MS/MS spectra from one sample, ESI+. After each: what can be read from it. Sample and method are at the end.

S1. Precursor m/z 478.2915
124.9997   120 = C2H6O4P+
163.0155   231 = C5H8O4P+
166.0627   38
181.0261   90 = C5H10O5P+
184.0734   52 = C5H15NO4P+
263.2371   41 = C18H31O+
306.2790   71 = C20H36NO+
337.2738   850 = C21H37O3+
419.2556   1000 = C21H40O6P+
Best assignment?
Ion formula C23H45NO7P+; adduct and structure open. Retention 7.1 min.

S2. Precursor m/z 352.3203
95.0853   256 = C7H11+
97.1009   48 = C7H13+
107.0854   25
109.1011   209 = C8H13+
111.1167   30
121.1011   47 = C9H13+
123.1168   165 = C9H15+
133.1012   27
135.1169   50 = C10H15+
137.1326   101 = C10H17+
141.1274   63 = C9H17O+
147.1169   25
149.1324   37
151.1481   43 = C11H19+
153.1274   34
161.1325   56 = C12H17+
163.1482   35
165.1637   32
173.1327   37
175.1481   23
179.1432   38
179.1796   23
187.1481   33
195.1380   29
195.1744   55 = C13H23O+
209.1536   38
209.1900   24
223.1693   39
237.1849   40 = C15H25O2+
251.2007   48 = C16H27O2+
289.2891   42 = C21H37+
299.2736   58 = C22H35+
307.2995   121 = C21H39O+
317.2840   210 = C22H37O+
335.2943   1000 = C22H39O2+
352.3250   82
Best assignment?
Ion formula C22H42NO2+; adduct and structure open. Retention 7.7 min.

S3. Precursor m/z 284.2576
102.0547   122 = C4H8NO2+
256.2635   145 = C16H34NO+
284.2584   1000 = precursor
What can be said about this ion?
Ion formula C17H34NO2+; adduct and structure open. Retention 9.3 min.

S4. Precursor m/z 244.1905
93.0695   34
95.0852   94 = C7H11+
97.0645   35
97.1008   241 = C7H13+
99.0801   23
100.0760   10
107.0852   110 = C8H11+
109.1008   32
111.0801   66 = C7H11O+
111.1167   62 = C8H15+
114.0912   27
115.0751   15
121.1010   160 = C9H13+
123.1168   29
125.0959   52 = C8H13O+
128.1064   17
135.1169   29
139.1115   28
163.1480   1000 = C12H19+
181.1586   985 = C12H21O+
184.9855   11
198.1851   147 = C12H24NO+
199.1698   19
209.1539   34
227.1640   414 = C13H23O3+
244.1910   102 = precursor
Identity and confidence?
Ion formula C13H26NO3+; adduct and structure open. Retention 10.2 min.

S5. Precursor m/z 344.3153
116.0705   7 = C5H10NO2+
134.0812   107 = C5H12NO3+
284.2948   102 = C18H38NO+
326.3056   17 = C20H40NO2+
344.3156   1000 = precursor
What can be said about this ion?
Ion formula C20H42NO3+; adduct and structure open. Retention 10.9 min.

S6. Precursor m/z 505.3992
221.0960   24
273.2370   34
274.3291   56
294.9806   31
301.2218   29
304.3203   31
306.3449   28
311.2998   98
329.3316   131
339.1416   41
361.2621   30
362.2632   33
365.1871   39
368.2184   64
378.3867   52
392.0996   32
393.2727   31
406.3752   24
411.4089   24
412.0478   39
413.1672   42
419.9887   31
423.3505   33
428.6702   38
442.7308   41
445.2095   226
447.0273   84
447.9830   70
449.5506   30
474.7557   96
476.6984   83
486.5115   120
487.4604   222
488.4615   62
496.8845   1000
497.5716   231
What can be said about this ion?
Unknown. Retention 16.0 min.

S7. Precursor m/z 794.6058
184.0717   1000
185.0179   15
508.3529   19
611.4821   132 = C36H68O5P+
612.4938   21
735.4902   581
736.4205   89
Annotation?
Lipid: PC O-38:5 (C46H84NO7P, [M+H]+). Only the total of carbons and double bonds is known. Retention 19.8 min.

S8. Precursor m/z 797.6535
124.9996   42 = C2H6O4P+
184.0732   1000 = C5H15NO4P+
185.0768   81
186.0774   40
Annotation?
Lipid SM 41:3;O2 (C46H89N2O6P, [M+H]+); chains and positions are not fixed. Retention 21.3 min.

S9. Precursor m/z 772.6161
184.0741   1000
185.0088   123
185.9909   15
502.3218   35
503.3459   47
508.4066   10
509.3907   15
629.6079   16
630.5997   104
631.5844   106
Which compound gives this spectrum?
Level 3: PC O-36:2 | C44H86NO7P | [M+H]+. Only the total of carbons and double bonds is known. Retention 21.5 min.

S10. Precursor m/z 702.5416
266.3154   21
311.2675   20
313.2610   46
339.2845   285
364.2523   1000
390.2397   249 = C19H37NO5P+
392.2533   91
561.5142   10
684.5308   181 = C39H75NO6P+
Best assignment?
Ion formula C39H77NO7P+; adduct and structure open. Retention 21.6 min.

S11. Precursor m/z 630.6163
95.0854   12
121.1012   10
250.2535   140 = C17H32N+
251.2569   19
252.2692   33
262.2531   1000 = C18H32N+
263.2566   153
264.2685   239 = C18H34N+
265.2718   34
280.2636   239 = C18H34NO+
281.2669   36
282.2794   59 = C18H36NO+
368.3893   31
612.6091   25
630.6197   22 = precursor
Best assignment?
Ion formula C42H80NO2+; adduct and structure open. Retention 24.4 min.

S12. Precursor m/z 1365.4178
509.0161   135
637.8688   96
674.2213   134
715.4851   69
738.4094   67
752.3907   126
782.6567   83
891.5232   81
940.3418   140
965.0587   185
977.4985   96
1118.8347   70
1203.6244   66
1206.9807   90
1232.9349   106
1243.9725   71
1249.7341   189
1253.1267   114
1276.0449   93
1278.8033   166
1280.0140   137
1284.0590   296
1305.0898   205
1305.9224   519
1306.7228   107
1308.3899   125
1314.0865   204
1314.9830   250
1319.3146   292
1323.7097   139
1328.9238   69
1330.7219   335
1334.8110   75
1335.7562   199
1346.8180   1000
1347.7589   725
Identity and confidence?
No confident match or formula. Retention 25.1 min.

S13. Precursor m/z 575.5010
91.0539   35 = C7H7+
93.0696   95 = C7H9+
95.0852   587 = C7H11+
96.0885   44
97.1009   136 = C7H13+
105.0696   36 = C8H9+
107.0854   88 = C8H11+
109.1010   418 = C8H13+
110.1043   39
111.1167   55 = C8H15+
119.0855   46 = C9H11+
121.1011   163 = C9H13+
123.1168   270 = C9H15+
124.1200   27
133.1012   75 = C10H13+
135.1168   139 = C10H15+
137.1325   147 = C10H17+
147.1167   60 = C11H15+
149.1324   101 = C11H17+
151.1481   63 = C11H19+
153.1274   24 = C10H17O+
161.1324   86 = C12H17+
163.1480   77 = C12H19+
165.1638   26 = C12H21+
175.1480   70 = C13H19+
177.1637   23
189.1638   26 = C14H21+
221.2265   30 = C16H29+
239.2369   143 = C16H31O+
240.2401   30
245.2264   80 = C18H29+
263.2369   261 = C18H31O+
264.2402   73
265.2527   25 = C18H33O+
313.2736   27 = C19H37O3+
575.5032   1000 = precursor
What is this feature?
C37H67O4+; most likely C37H68O5 as [M+H-H2O]+. No structure assigned. Retention 27.6 min.

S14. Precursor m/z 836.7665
93.0697   13
95.0852   178 = C7H11+
97.1008   70 = C7H13+
109.1010   151 = C8H13+
111.1166   53 = C8H15+
121.1009   33
123.1167   106 = C9H15+
125.1322   24
135.1167   50 = C10H15+
137.1324   60 = C10H17+
149.1319   17
151.1481   41 = C11H19+
163.1484   14
165.1638   19
207.2102   14
225.2217   25
237.2206   12
239.2368   74 = C16H31O+
247.2419   37
265.2522   119 = C18H33O+
299.2584   15
313.2734   16
327.2911   11
339.2885   20
535.4690   16
537.4877   1000 = C34H65O4+
549.4875   157 = C35H65O4+
551.5056   21
563.5033   837 = C36H67O4+
565.5172   67 = C36H69O4+
577.5182   627 = C37H69O4+
591.5342   103 = C38H71O4+
Identity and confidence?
[M+NH4]+ of TG 49:1, C52H98O6 (rule-based lipid annotation). Retention 27.7 min.

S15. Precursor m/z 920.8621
95.0852   263 = C7H11+
97.1008   143 = C7H13+
109.1010   211 = C8H13+
111.1167   92 = C8H15+
121.1009   67 = C9H13+
123.1167   135 = C9H15+
125.1322   34
135.1167   89 = C10H15+
137.1325   71 = C10H17+
149.1323   45 = C11H17+
151.1479   31
165.1637   29
239.2370   72 = C16H31O+
247.2420   53 = C18H31+
265.2524   177 = C18H33O+
267.2679   38
313.2734   24
339.2876   23
521.4564   21
549.4863   147 = C35H65O4+
551.5010   35
563.5028   92 = C36H67O4+
577.5179   511 = C37H69O4+
579.5333   58 = C37H71O4+
591.5334   143 = C38H71O4+
593.5507   34
605.5497   297 = C39H73O4+
607.5645   94 = C39H75O4+
619.5651   542 = C40H75O4+
621.5807   1000 = C40H77O4+
633.5803   127 = C41H77O4+
635.5948   50 = C41H79O4+
647.5963   644 = C42H79O4+
649.6131   69 = C42H81O4+
661.6132   50 = C43H81O4+
675.6275   95 = C44H83O4+
Best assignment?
Lipid: TG 55:1 (C58H110O6, [M+NH4]+). Sum composition; the individual chains are not resolved. Retention 29.7 min.

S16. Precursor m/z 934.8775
549.5423   64
577.5905   714 = C39H77O2+
578.4980   12
579.5485   24
605.6081   499
606.4815   11
607.5881   81
633.7546   576
635.5971   1000 = C41H79O4+
636.3828   17
661.6544   687
662.4235   15
663.6129   29
689.6826   36
917.8840   89
What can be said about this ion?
Ion formula C59H116NO6+; adduct and structure open. Retention 30.0 min.

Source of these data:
Species: Homo sapiens
Preparation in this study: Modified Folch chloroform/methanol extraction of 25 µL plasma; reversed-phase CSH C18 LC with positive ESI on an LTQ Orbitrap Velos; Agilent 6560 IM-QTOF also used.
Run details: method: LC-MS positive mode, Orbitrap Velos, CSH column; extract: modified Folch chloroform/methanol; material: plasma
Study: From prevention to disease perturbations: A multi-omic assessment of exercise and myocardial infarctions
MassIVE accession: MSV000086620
